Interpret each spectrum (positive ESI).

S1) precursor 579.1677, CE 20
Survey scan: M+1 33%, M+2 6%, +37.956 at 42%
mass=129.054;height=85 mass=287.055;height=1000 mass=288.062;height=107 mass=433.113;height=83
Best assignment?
C27H30O14, seen as [M+H]+. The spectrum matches Kaempferitrin, CC1OC(Oc2cc(O)c3c(=O)c(OC4OC(C)C(O)C(O)C4O)c(-c4ccc(O)cc4)oc3c2)C(O)C(O)C1O (MSI level 2). Stereochemistry is not determined. Elutes at 16 s.
Peak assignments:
433.113: C21H21O10+ (C6H10O4 lost)
287.055: C15H11O6+
129.054: C6H9O3+

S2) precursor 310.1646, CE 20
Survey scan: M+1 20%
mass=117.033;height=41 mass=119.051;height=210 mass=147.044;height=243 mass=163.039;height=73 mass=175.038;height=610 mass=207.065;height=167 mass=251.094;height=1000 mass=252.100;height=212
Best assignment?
Sinapine, COc1cc(C=CC(=O)OCC[N+](C)(C)C)cc(OC)c1O; C16H24NO5, [M]+. No standard was run. Class: Cinnamic acids and derivatives. Elutes at 17 s.
Peak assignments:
252.100: C13H16O5+•
251.094: C13H15O5+ (piece *CCOC(=O)C=Cc1cc(OC)c(O)c(OC)c1)
207.065: C11H11O4+ (piece *C(=O)C=Cc1cc(OC)c(O)c(OC)c1)
163.039: C9H7O3+ caffeoyl acylium
147.044: C9H7O2+ coumaroyl acylium
119.051: C8H7O+ (C8H17NO4 lost)
117.033: C8H5O+ (C8H19NO4 lost)
Structure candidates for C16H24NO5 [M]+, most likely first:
Sinapine, COc1cc(C=CC(=O)OCC[N+](C)(C)C)cc(OC)c1O (95%)
something else (5%)

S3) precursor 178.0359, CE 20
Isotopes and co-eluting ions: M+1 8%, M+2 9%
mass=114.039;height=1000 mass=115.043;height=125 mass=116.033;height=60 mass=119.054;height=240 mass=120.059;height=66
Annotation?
C6H11NOS2, seen as [M+H]+. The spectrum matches sulforaphane, C[S+]([O-])CCCCN=C=S (MSI level 2). Elutes at 18 s.
Peak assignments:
119.054: C5H11OS+ (piece *CCCC[S+](C)[O-])

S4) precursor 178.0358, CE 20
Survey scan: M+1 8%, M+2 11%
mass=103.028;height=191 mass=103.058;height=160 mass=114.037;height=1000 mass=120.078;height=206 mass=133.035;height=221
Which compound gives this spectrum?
sulforaphane, C[S+]([O-])CCCCN=C=S; C6H11NOS2, [M+H]+. No standard was run. Elutes at 24 s.
Peak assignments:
114.037: C5H8NS+ (piece *CCCCN=C=S)
103.058: C5H11S+ (CHNOS lost)
Structure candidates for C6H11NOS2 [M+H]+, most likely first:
sulforaphane, C[S+]([O-])CCCCN=C=S (90%)
something else (10%)

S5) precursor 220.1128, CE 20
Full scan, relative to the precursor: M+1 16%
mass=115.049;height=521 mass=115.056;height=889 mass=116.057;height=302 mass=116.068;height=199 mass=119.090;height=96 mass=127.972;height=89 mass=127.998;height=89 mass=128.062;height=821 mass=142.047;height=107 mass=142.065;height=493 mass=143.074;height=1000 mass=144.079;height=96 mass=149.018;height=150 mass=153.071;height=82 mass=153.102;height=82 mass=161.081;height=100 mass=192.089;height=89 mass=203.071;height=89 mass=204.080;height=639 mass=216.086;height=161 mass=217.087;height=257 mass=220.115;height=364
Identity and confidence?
Likely formula C16H13N ([M+H]+, ion C16H14N+). Elutes at 72 s.
Peak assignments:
220.115: C16H14N+ precursor
153.071: C12H9+ (C4H5N lost)
143.074: C10H9N+•
142.065: C10H8N+ (C6H6 lost)
128.062: C10H8+•
115.056: C9H7+ (C7H7N lost)
Structure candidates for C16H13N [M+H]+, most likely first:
N-Phenyl-1-naphthylamine, c1ccc(Nc2cccc3ccccc23)cc1 (49%)
N-Phenyl-2-naphthylamine, c1ccc(Nc2ccc3ccccc3c2)cc1 (34%)
something else (17%)

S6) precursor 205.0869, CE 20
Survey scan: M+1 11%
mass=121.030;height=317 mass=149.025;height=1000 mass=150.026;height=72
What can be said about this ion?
Composition C12H13O3+; not identified further. Elutes at 76 s.
Peak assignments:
149.025: C8H5O3+ (C4H8 lost)
121.030: C7H5O2+ (C5H8O lost)
Structure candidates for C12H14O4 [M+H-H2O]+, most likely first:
Monobutyl phthalate, CCCCOC(=O)c1ccccc1C(=O)O (42%)
something else (58%)

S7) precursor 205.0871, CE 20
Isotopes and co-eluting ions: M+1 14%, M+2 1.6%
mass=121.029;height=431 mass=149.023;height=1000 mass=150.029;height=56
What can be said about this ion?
Composition C12H13O3+; not identified further. Elutes at 77 s.
Peak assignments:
149.023: C8H5O3+ (C4H8 lost)
121.029: C7H5O2+ (C5H8O lost)
Structure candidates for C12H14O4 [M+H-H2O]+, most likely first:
Monobutyl phthalate, CCCCOC(=O)c1ccccc1C(=O)O (42%)
something else (58%)

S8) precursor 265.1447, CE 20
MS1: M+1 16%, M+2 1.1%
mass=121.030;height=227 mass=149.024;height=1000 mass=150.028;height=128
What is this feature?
Likely formula C15H20O4 ([M+H]+, ion C15H21O4+). Elutes at 79 s.
Peak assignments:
149.024: C8H5O3+ (C7H16O lost)

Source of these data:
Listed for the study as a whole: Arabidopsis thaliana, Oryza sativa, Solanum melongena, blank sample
Instrument: Waters XEVO-G2QTOF
Data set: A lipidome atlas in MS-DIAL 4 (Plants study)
